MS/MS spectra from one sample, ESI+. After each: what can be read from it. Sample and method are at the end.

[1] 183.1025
strong (>30%): 95.0861 [C7H11+ (C3H4O3 lost)] 105.0704 [C8H9+ (C2H6O3 lost)] 109.0653 [C7H9O+ (C3H6O2 lost)] 113.9641 123.0808 [C8H11O+ (C2H4O2 lost)] 151.0756 [C9H11O2+ (CH4O lost)] 183.1019 [C10H15O3+ precursor]
medium (5-30%): 81.0706 [C6H9+] 93.0705 [C7H9+ (C3H6O3 lost)] 95.0497 [C6H7O+ (C4H8O2 lost)] 107.0860 [C8H11+ (C2H4O3 lost)] 121.1015 [C9H13+ (CH2O3 lost)] 123.0444 [C7H7O2+ (C3H8O lost)] 141.0911 [C8H13O2+ (C2H2O lost)] 141.9588 155.0858 165.0912 [C10H13O2+ (H2O lost)] 181.0863
-> Ion formula C10H15O3+; adduct and structure open. RT 5.4 min.

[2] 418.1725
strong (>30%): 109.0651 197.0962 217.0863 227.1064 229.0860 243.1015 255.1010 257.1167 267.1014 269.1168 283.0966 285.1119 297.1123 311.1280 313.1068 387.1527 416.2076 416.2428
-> Not annotated. RT 5.2 min.

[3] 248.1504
strong (>30%): 111.0444 [C6H7O2+] 111.0808 [C7H11O+] 135.0806 [C9H11O+] 143.1067 [C8H15O2+] 153.0911 [C9H13O2+ (C2H9NO3 lost)] 159.0806 [C11H11O+ (H11NO4 lost)] 161.0961 163.0754 [C10H11O2+ (CH11NO3 lost)] 171.1016 [C9H15O3+ (C2H7NO2 lost)] 173.0963 181.0860 [C10H13O3+ (CH9NO2 lost)] 187.0755 187.1119 189.0911 199.0965 [C10H15O4+ (CH7NO lost)] 203.1067 231.1230 [C11H19O5+ (NH3 lost)]
medium (5-30%): 201.0912
-> Likely formula C11H18O5 ([M+NH4]+, ion C11H22NO5+). RT 5.3 min.

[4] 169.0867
strong (>30%): 81.0705 [C6H9+ (C3H4O3 lost)] 91.0548 [C7H7+ (C2H6O3 lost)] 109.0652 [C7H9O+ (C2H4O2 lost)] 169.0861 [C9H13O3+ precursor]
medium (5-30%): 99.0809 [C6H11O+ (C3H2O2 lost)] 107.0859 [C8H11+ (CH2O3 lost)] 110.0686 123.0807 [C8H11O+ (CH2O2 lost)] 127.0756 [C7H11O2+ (C2H2O lost)] 137.0598 [C8H9O2+ (CH4O lost)] 141.0911 [C8H13O2+ (CO lost)] 151.0755 [C9H11O2+ (H2O lost)] 167.1068
weak (<5%): 79.0548 92.0581 93.0704 95.0497 [C6H7O+ (C3H6O2 lost)] 149.0963
-> Ion formula C9H13O3+; adduct and structure open. RT 5.2 min.

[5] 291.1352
strong (>30%): 291.1353 [C15H19N2O4+ precursor]
medium (5-30%): 116.0710 [C5H10NO2+] 120.0811 [C8H10N+] 159.0805 [C11H11O+] 173.0963 [C12H13O+] 180.1022 [C10H14NO2+] 185.0964 [C13H13O+] 187.0757 [C12H11O2+] 187.1119 [C13H15O+] 189.0913 [C12H13O2+] 201.0912 [C13H13O2+ (C2H6N2O2 lost)] 203.1067 [C13H15O2+ (C2H4N2O2 lost)] 213.0913 [C14H13O2+ (CH6N2O2 lost)] 217.0864 [C13H13O3+ (C2H6N2O lost)] 231.1015 [C14H15O3+ (CH4N2O lost)] 231.1132 [C13H15N2O2+ (C2H4O2 lost)] 245.1172 260.1280
-> Likely formula C15H18N2O4 ([M+H]+, ion C15H19N2O4+). RT 5.0 min.

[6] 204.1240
strong (>30%): 137.0598 [C8H9O2+ (CH9NO2 lost)] 187.0966 [C9H15O4+ (NH3 lost)]
medium (5-30%): 109.0652 [C7H9O+ (C2H9NO3 lost)] 131.0857 143.0858 145.0650 145.1013 155.0704 [C8H11O3+ (CH7NO lost)] 157.1013 159.0805 159.1169 161.0962 167.1068 169.0861 [C9H13O3+ (H2O + NH3 lost)] 173.0810 [C8H13O4+ (CH5N lost)] 175.0755 175.1119 177.0912
-> Likely formula C9H14O4 ([M+NH4]+, ion C9H18NO4+). RT 4.9 min.

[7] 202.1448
strong (>30%): 119.0859 [C9H11+ (CH9NO3 lost)] 137.0963 [C9H13O+ (CH7NO2 lost)] 149.0963 [C10H13O+ (2 H2O + NH3 lost)] 167.1068 [C10H15O2+ (H2O + NH3 lost)]
medium (5-30%): 93.0705 [C7H9+] 95.0861 [C7H11+] 101.0238 [C4H5O3+] 107.0860 [C8H11+ (C2H9NO3 lost)] 109.1016 [C8H13+ (C2H7NO3 lost)] 114.0917 121.1016 [C9H13+ (CH7NO3 lost)] 125.0964 [C8H13O+ (C2H7NO2 lost)] 131.0858 [C10H11+ (H9NO3 lost)] 147.0806 150.0996 165.0912 168.1102 185.1174 [C10H17O3+ (NH3 lost)]
-> Likely formula C10H16O3 ([M+NH4]+, ion C10H20NO3+). RT 5.1 min.

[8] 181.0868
strong (>30%): 121.0651 [C8H9O+ (C2H4O2 lost)] 123.0807 [C8H11O+ (C2H2O2 lost)] 135.0806 [C9H11O+ (CH2O2 lost)] 153.0912 [C9H13O2+ (CO lost)] 179.1069 181.0861 [C10H13O3+ precursor]
medium (5-30%): 93.0704 [C7H9+ (C3H4O3 lost)] 107.0860 [C8H11+ (C2H2O3 lost)] 109.0652 [C7H9O+ (C3H4O2 lost)] 113.9640 119.0858 [C9H11+ (CH2O3 lost)] 121.1015 139.0755 [C8H11O2+ (C2H2O lost)] 149.0599 [C9H9O2+ (CH4O lost)] 151.0755 [C9H11O2+ (CH2O lost)] 163.0755 [C10H11O2+ (H2O lost)] 179.0709 179.1625
-> The ion is best explained as C10H13O3+. RT 5.4 min.

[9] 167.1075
strong (>30%): 81.0705 [C6H9+ (C4H6O2 lost)] 91.0548 [C7H7+ (C3H8O2 lost)] 109.0652 [C7H9O+ (C3H6O lost)]
medium (5-30%): 93.0705 [C7H9+ (C3H6O2 lost)] 95.0497 [C6H7O+ (C4H8O lost)] 99.0810 [C6H11O+ (C4H4O lost)] 107.0496 [C7H7O+ (C3H8O lost)] 107.0860 [C8H11+ (C2H4O2 lost)] 127.0756 [C7H11O2+ (C3H4 lost)] 137.0598 [C8H9O2+ (C2H6 lost)] 141.0911 [C8H13O2+ (C2H2 lost)] 149.0962 [C10H13O+ (H2O lost)] 151.0755 [C9H11O2+ (CH4 lost)] 167.1068 [C10H15O2+ precursor]
weak (<5%): 79.0549 [C6H7+ (C4H8O2 lost)] 123.0807 [C8H11O+ (C2H4O lost)] 165.0701 165.0913
-> Ion formula C10H15O2+; adduct and structure open. RT 5.2 min.

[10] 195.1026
strong (>30%): 135.1170 179.1069 195.1019 [C11H15O3+ precursor]
medium (5-30%): 93.0705 [C7H9+] 105.0704 [C8H9+ (C3H6O3 lost)] 107.0860 [C8H11+ (C3H4O3 lost)] 119.0859 [C9H11+ (C2H4O3 lost)] 121.0652 [C8H9O+ (C3H6O2 lost)] 133.1014 [C10H13+ (CH2O3 lost)] 135.0807 [C9H11O+ (C2H4O2 lost)] 136.0759 137.0599 [C8H9O2+ (C3H6O lost)] 149.0963 [C10H13O+ (CH2O2 lost)] 151.1120 [C10H15O+ (CO2 lost)] 161.0963 164.0709 177.0913 [C11H13O2+ (H2O lost)] 193.0863
-> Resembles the [M+H]+ spectrum of Loliolide (CC1(C)CC(O)CC2(C)OC(=O)C=C12, m/z 197.1172); the precursor differs by -H2. Ion C11H15O3+, neutral C11H14O3. Most simply two fewer hydrogens (one more ring or double bond), position undetermined. The formula is firmer than the structure. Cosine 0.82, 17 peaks. RT 5.1 min.

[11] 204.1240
strong (>30%): 169.0860 [C9H13O3+ (H2O + NH3 lost)]
medium (5-30%): 109.0652 [C7H9O+ (C2H9NO3 lost)] 141.0911 [C8H13O2+ (CH5NO2 lost)] 146.0602 155.0704 [C8H11O3+ (CH7NO lost)] 170.0893 187.0966 [C9H15O4+ (NH3 lost)]
weak (<5%): 81.0705 [C6H9+] 91.0548 [C7H7+] 127.0756 [C7H11O2+ (C2H7NO2 lost)] 137.0598 143.0857 145.0650 145.1012 151.0755 175.0755 175.1119 177.0911
-> Likely formula C9H14O4 ([M+NH4]+, ion C9H18NO4+). RT 5.2 min.

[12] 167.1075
strong (>30%): 107.0859 [C8H11+ (C2H4O2 lost)] 109.0652 [C7H9O+ (C3H6O lost)] 149.0962 [C10H13O+ (H2O lost)] 167.1067 [C10H15O2+ precursor]
medium (5-30%): 79.0548 [C6H7+ (C4H8O2 lost)] 81.0705 [C6H9+ (C4H6O2 lost)] 84.9603 93.0705 [C7H9+ (C3H6O2 lost)] 107.0495 [C7H7O+ (C3H8O lost)] 121.1014 [C9H13+ (CH2O2 lost)] 123.0807 [C8H11O+ (C2H4O lost)] 131.0856 [C10H11+ (2 H2O lost)] 165.0911
weak (<5%): 91.0548 [C7H7+ (C3H8O2 lost)] 121.0650 [C8H9O+ (C2H6O lost)] 125.0963 [C8H13O+ (C2H2O lost)] 135.0441 165.0702
-> Ion formula C10H15O2+; adduct and structure open. RT 5.0 min.

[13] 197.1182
strong (>30%): 179.1068 [C11H15O2+ (H2O lost)] 197.1173 [C11H17O3+ precursor]
medium (5-30%): 95.0497 [C6H7O+] 107.0860 [C8H11+ (C3H6O3 lost)] 109.0652 [C7H9O+ (C4H8O2 lost)] 123.0443 [C7H7O2+ (C4H10O lost)] 123.0807 [C8H11O+ (C3H6O2 lost)] 135.0806 [C9H11O+ (C2H6O2 lost)] 135.1170 [C10H15+ (CH2O3 lost)] 137.0598 [C8H9O2+ (C3H8O lost)] 137.0962 [C9H13O+ (C2H4O2 lost)] 139.0755 [C8H11O2+ (C3H6O lost)] 151.1118 [C10H15O+ (CH2O2 lost)] 155.0703 [C8H11O3+ (C3H6 lost)] 161.0961 [C11H13O+ (2 H2O lost)] 167.0704 [C9H11O3+ (C2H6 lost)] 169.1014 195.1017
-> Ion formula C11H17O3+; adduct and structure open. RT 5.4 min.

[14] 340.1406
strong (>30%): 173.0963 [C12H13O+] 175.0754 [C11H11O2+] 189.0911 [C12H13O2+] 201.0910 [C13H13O2+] 217.0864 [C13H13O3+] 219.1020 [C13H15O3+] 247.0955 261.1113 [C15H17O4+ (CH5NO3 lost)] 262.1067 [C14H16NO4+ (C2H6O3 lost)] 280.1179 [C14H18NO5+ (C2H4O2 lost)] 280.1541 290.1020 [C15H16NO5+ (CH6O2 lost)] 308.1133 [C15H18NO6+ (CH4O lost)] 322.1288 [C16H20NO6+ (H2O lost)] 338.1583 338.1949 338.2327 340.1381 [C16H22NO7+ precursor]
-> Ion formula C16H22NO7+; adduct and structure open. RT 5.0 min.

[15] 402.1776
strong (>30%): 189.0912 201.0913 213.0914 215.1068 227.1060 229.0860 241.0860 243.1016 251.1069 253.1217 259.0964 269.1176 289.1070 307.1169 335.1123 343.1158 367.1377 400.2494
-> Unassigned. RT 5.3 min.

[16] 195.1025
strong (>30%): 121.0651 [C8H9O+ (C3H6O2 lost)] 135.0806 [C9H11O+ (C2H4O2 lost)] 179.1068 195.1017 [C11H15O3+ precursor]
medium (5-30%): 93.0704 [C7H9+] 105.0704 [C8H9+ (C3H6O3 lost)] 107.0860 [C8H11+ (C3H4O3 lost)] 133.1014 [C10H13+ (CH2O3 lost)] 135.0443 [C8H7O2+ (C3H8O lost)] 135.1170 136.0758 137.0599 [C8H9O2+ (C3H6O lost)] 137.0963 [C9H13O+ (C2H2O2 lost)] 149.0963 [C10H13O+ (CH2O2 lost)] 163.0755 [C10H11O2+ (CH4O lost)] 177.0912 [C11H13O2+ (H2O lost)] 193.0861 193.1013
-> Ion formula C11H15O3+; adduct and structure open. RT 5.4 min.

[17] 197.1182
strong (>30%): 133.1013 [C10H13+ (CH2O2 + H2O lost)] 135.1170 [C10H15+ (CH2O3 lost)] 137.0598 [C8H9O2+ (C3H8O lost)] 151.1119 [C10H15O+ (CH2O2 lost)] 179.1068 [C11H15O2+ (H2O lost)] 197.1174 [C11H17O3+ precursor]
medium (5-30%): 93.0704 [C7H9+] 95.0497 [C6H7O+] 99.0445 [C5H7O2+ (C6H10O lost)] 107.0860 [C8H11+ (C3H6O3 lost)] 109.0652 [C7H9O+ (C4H8O2 lost)] 123.0807 [C8H11O+ (C3H6O2 lost)] 135.0806 [C9H11O+ (C2H6O2 lost)] 136.0756 137.0962 [C9H13O+ (C2H4O2 lost)] 161.0962 [C11H13O+ (2 H2O lost)] 169.1012 195.1019
-> Ion formula C11H17O3+; adduct and structure open. RT 4.9 min.

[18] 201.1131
strong (>30%): 127.0756 [C7H11O2+ (C3H6O2 lost)] 151.0755 [C9H11O2+ (CH6O2 lost)] 169.0860 [C9H13O3+ (CH4O lost)]
medium (5-30%): 109.0652 [C7H9O+ (C3H8O3 lost)] 123.0807 [C8H11O+ (C2H6O3 lost)] 125.0599 [C7H9O2+ (C3H8O2 lost)] 141.0911 [C8H13O2+ (C2H4O2 lost)] 143.0857 145.1012 157.1013 159.0806 170.0894 173.0599 173.0963 183.1018 [C10H15O3+ (H2O lost)] 185.0813 [C9H13O4+ (CH4 lost)] 199.0757 199.1119
-> Likely formula C10H16O4 ([M+H]+, ion C10H17O4+). RT 4.9 min.

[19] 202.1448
strong (>30%): 167.1068 [C10H15O2+ (H2O + NH3 lost)]
medium (5-30%): 107.0860 [C8H11+ (C2H9NO3 lost)] 109.0652 [C7H9O+ (C3H11NO2 lost)] 121.1014 [C9H13+ (CH7NO3 lost)] 131.0857 [C10H11+ (H9NO3 lost)] 137.0598 139.1118 [C9H15O+ (CH5NO2 lost)] 143.0858 149.0963 [C10H13O+ (2 H2O + NH3 lost)] 157.1014 168.1101 169.0860 173.0962 185.1174 [C10H17O3+ (NH3 lost)]
weak (<5%): 145.1014 173.0600 175.0757 175.1120
-> Likely formula C10H16O3 ([M+NH4]+, ion C10H20NO3+). RT 5.0 min.

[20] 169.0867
strong (>30%): 81.0705 [C6H9+ (C3H4O3 lost)] 91.0548 [C7H7+ (C2H6O3 lost)] 109.0652 [C7H9O+ (C2H4O2 lost)] 169.0861 [C9H13O3+ precursor]
medium (5-30%): 55.0186 [C3H3O+] 79.0549 [C6H7+ (C3H6O3 lost)] 95.0497 [C6H7O+ (C3H6O2 lost)] 95.0862 [C7H11+ (C2H2O3 lost)] 99.0809 [C6H11O+ (C3H2O2 lost)] 107.0860 [C8H11+ (CH2O3 lost)] 110.0686 123.0807 [C8H11O+ (CH2O2 lost)] 127.0756 [C7H11O2+ (C2H2O lost)] 137.0598 [C8H9O2+ (CH4O lost)] 141.0911 [C8H13O2+ (CO lost)] 151.0755 [C9H11O2+ (H2O lost)] 167.0703 167.1069
-> Ion formula C9H13O3+; adduct and structure open. RT 5.3 min.

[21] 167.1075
strong (>30%): 107.0496 [C7H7O+ (C3H8O lost)] 107.0859 [C8H11+ (C2H4O2 lost)] 121.1014 [C9H13+ (CH2O2 lost)] 149.0962 [C10H13O+ (H2O lost)] 167.1068 [C10H15O2+ precursor]
medium (5-30%): 57.0342 [C3H5O+] 79.0549 [C6H7+ (C4H8O2 lost)] 84.9603 93.0704 [C7H9+ (C3H6O2 lost)] 95.0497 [C6H7O+ (C4H8O lost)] 105.0703 [C8H9+ (C2H6O2 lost)] 109.0652 [C7H9O+ (C3H6O lost)] 123.0807 [C8H11O+ (C2H4O lost)] 131.0856 [C10H11+ (2 H2O lost)] 141.0910 [C8H13O2+ (C2H2 lost)] 150.0996 165.0701 165.0912
-> Ion formula C10H15O2+; adduct and structure open. RT 5.4 min.

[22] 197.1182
strong (>30%): 135.1170 [C10H15+ (CH2O3 lost)] 179.1068 [C11H15O2+ (H2O lost)] 197.1174 [C11H17O3+ precursor]
medium (5-30%): 93.0704 [C7H9+] 107.0860 [C8H11+ (C3H6O3 lost)] 133.1014 [C10H13+ (CH2O2 + H2O lost)] 161.0962 [C11H13O+ (2 H2O lost)] 180.1101
weak (<5%): 109.0653 [C7H9O+ (C4H8O2 lost)] 119.0859 [C9H11+ (C2H6O3 lost)] 121.0651 [C8H9O+ (C3H8O2 lost)] 136.0395 136.0758 136.1203 137.0598 [C8H9O2+ (C3H8O lost)] 137.0962 [C9H13O+ (C2H4O2 lost)] 151.1120 [C10H15O+ (CH2O2 lost)] 195.1017
-> Loliolide, C11H16O3, [M+H]+, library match (level 2). SMILES CC1(C)CC(O)CC2(C)OC(=O)C=C12. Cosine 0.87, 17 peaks. RT 5.1 min.

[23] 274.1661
strong (>30%): 111.0809 [C7H11O+] 113.0601 [C6H9O2+] 193.1225 [C12H17O2+ (CH7NO3 lost)] 211.1331 [C12H19O3+ (CH5NO2 lost)] 221.1175 [C13H17O3+ (2 H2O + NH3 lost)] 239.1279 [C13H19O4+ (H2O + NH3 lost)] 257.1387 [C13H21O5+ (NH3 lost)]
medium (5-30%): 101.0602 [C5H9O2+] 109.0652 [C7H9O+] 111.0445 [C6H7O2+] 175.1120 [C12H15O+ (CH9NO4 lost)] 185.0963 [C13H13O+ (H11NO4 lost)] 187.0756 203.1068 [C13H15O2+ (H9NO3 lost)] 213.0913 215.0706 215.1071 274.1650 [C13H24NO5+ precursor]
-> Likely formula C13H20O5 ([M+NH4]+, ion C13H24NO5+). RT 5.1 min.

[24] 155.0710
strong (>30%): 109.0652 [C7H9O+ (CH2O2 lost)] 113.9640 137.0598 [C8H9O2+ (H2O lost)] 155.0704 [C8H11O3+ precursor]
medium (5-30%): 67.0550 [C5H7+ (C3H4O3 lost)] 69.0706 [C5H9+ (C3H2O3 lost)] 72.9378 81.0705 [C6H9+ (C2H2O3 lost)] 85.0654 [C5H9O+ (C3H2O2 lost)] 91.0548 [C7H7+ (CH2O2 + H2O lost)] 95.0497 [C6H7O+ (C2H4O2 lost)] 97.0653 [C6H9O+ (C2H2O2 lost)] 111.0808 [C7H11O+ (CO2 lost)] 113.0601 [C6H9O2+ (C2H2O lost)] 127.0756 [C7H11O2+ (CO lost)] 153.0548 153.0703 153.0912
-> Ion formula C8H11O3+; adduct and structure open. RT 5.2 min.

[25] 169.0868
strong (>30%): 109.0652 [C7H9O+ (C2H4O2 lost)] 123.0807 [C8H11O+ (CH2O2 lost)] 169.0861 [C9H13O3+ precursor]
medium (5-30%): 81.0705 [C6H9+ (C3H4O3 lost)] 91.0548 [C7H7+ (C2H6O3 lost)] 93.0705 [C7H9+ (C2H4O3 lost)] 95.0497 [C6H7O+ (C3H6O2 lost)] 95.0861 [C7H11+ (C2H2O3 lost)] 107.0860 [C8H11+ (CH2O3 lost)] 124.0841 128.9510 137.0598 [C8H9O2+ (CH4O lost)] 141.0701 141.0911 [C8H13O2+ (CO lost)] 151.0755 [C9H11O2+ (H2O lost)] 167.0705 167.0857 167.1069
-> Ion formula C9H13O3+; adduct and structure open. RT 5.5 min.

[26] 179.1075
strong (>30%): 179.1068 [C11H15O2+ precursor]
medium (5-30%): 93.0705 [C7H9+ (C4H6O2 lost)] 107.0860 [C8H11+ (C3H4O2 lost)] 133.1013 [C10H13+ (CH2O2 lost)] 161.0962 [C11H13O+ (H2O lost)]
weak (<5%): 91.0548 [C7H7+ (C4H8O2 lost)] 105.0703 [C8H9+ (C3H6O2 lost)] 119.0859 [C9H11+ (C2H4O2 lost)] 120.0811 121.0651 [C8H9O+ (C3H6O lost)] 134.1046 135.0806 [C9H11O+ (C2H4O lost)] 135.1170 [C10H15+ (CO2 lost)] 137.0598 [C8H9O2+ (C3H6 lost)] 137.0962 [C9H13O+ (C2H2O lost)] 151.0755 [C9H11O2+ (C2H4 lost)] 151.1119 [C10H15O+ (CO lost)] 177.0913
-> The ion is best explained as C11H15O2+. Co-elutes with scan 22, which gives this ion as a fragment: possibly formed in the source. RT 5.1 min.

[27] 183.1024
strong (>30%): 95.0860 [C7H11+ (C3H4O3 lost)] 99.0445 [C5H7O2+ (C5H8O lost)] 109.0652 [C7H9O+ (C3H6O2 lost)] 111.0444 [C6H7O2+ (C4H8O lost)] 113.9640 121.0651 [C8H9O+ (C2H6O2 lost)] 123.0807 [C8H11O+ (C2H4O2 lost)] 125.0600 [C7H9O2+ (C3H6O lost)] 135.0442 [C8H7O2+ (C2H8O lost)] 137.0962 [C9H13O+ (CH2O2 lost)] 141.9587 153.0547 [C8H9O3+ (C2H6 lost)] 155.0856 165.0911 [C10H13O2+ (H2O lost)] 183.1018 [C10H15O3+ precursor]
medium (5-30%): 107.0859 [C8H11+ (C2H4O3 lost)] 121.1015 [C9H13+ (CH2O3 lost)] 122.0684
-> Ion formula C10H15O3+; adduct and structure open. RT 5.0 min.

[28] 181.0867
strong (>30%): 93.0704 [C7H9+ (C3H4O3 lost)] 121.0651 [C8H9O+ (C2H4O2 lost)] 121.1014 135.0806 [C9H11O+ (CH2O2 lost)] 153.0911 [C9H13O2+ (CO lost)] 181.0861 [C10H13O3+ precursor]
medium (5-30%): 89.0603 [C4H9O2+ (C6H4O lost)] 107.0707 107.0859 [C8H11+ (C2H2O3 lost)] 109.0652 [C7H9O+ (C3H4O2 lost)] 113.9640 119.0858 [C9H11+ (CH2O3 lost)] 123.0807 [C8H11O+ (C2H2O2 lost)] 139.0755 [C8H11O2+ (C2H2O lost)] 163.0754 [C10H11O2+ (H2O lost)] 163.1330 179.0709 179.1068
-> Precursor ion composition C10H13O3+; no structure assigned. RT 5.3 min.

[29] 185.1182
strong (>30%): 107.0860 [C8H11+ (C2H6O3 lost)] 149.0962 [C10H13O+ (2 H2O lost)] 167.1068 [C10H15O2+ (H2O lost)]
medium (5-30%): 79.0549 [C6H7+] 81.0705 [C6H9+] 91.0548 [C7H7+ (C3H10O3 lost)] 93.0704 [C7H9+ (C3H8O3 lost)] 105.0703 [C8H9+ (C2H8O3 lost)] 109.0652 [C7H9O+ (C3H8O2 lost)] 111.0444 [C6H7O2+ (C4H10O lost)] 119.0858 [C9H11+ (CH6O3 lost)] 121.1014 [C9H13+ (CH2O2 + H2O lost)] 125.0963 [C8H13O+ (C2H4O2 lost)] 131.0857 [C10H11+ (3 H2O lost)] 135.0442 137.0962 [C9H13O+ (CH4O2 lost)] 150.0995 157.1013
-> Ion formula C10H17O3+; adduct and structure open. RT 5.1 min.

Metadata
Listed for the study as a whole: Synechococcus, environmental samples
MS platform: Q Exactive HF-X
Preparation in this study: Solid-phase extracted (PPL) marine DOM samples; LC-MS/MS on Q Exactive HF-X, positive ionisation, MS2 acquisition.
Sample metadata: method: positive mode, MS2, Q Exactive HF-X
Study: DOM Interlab-LCMS 2021 - lab 18
Repository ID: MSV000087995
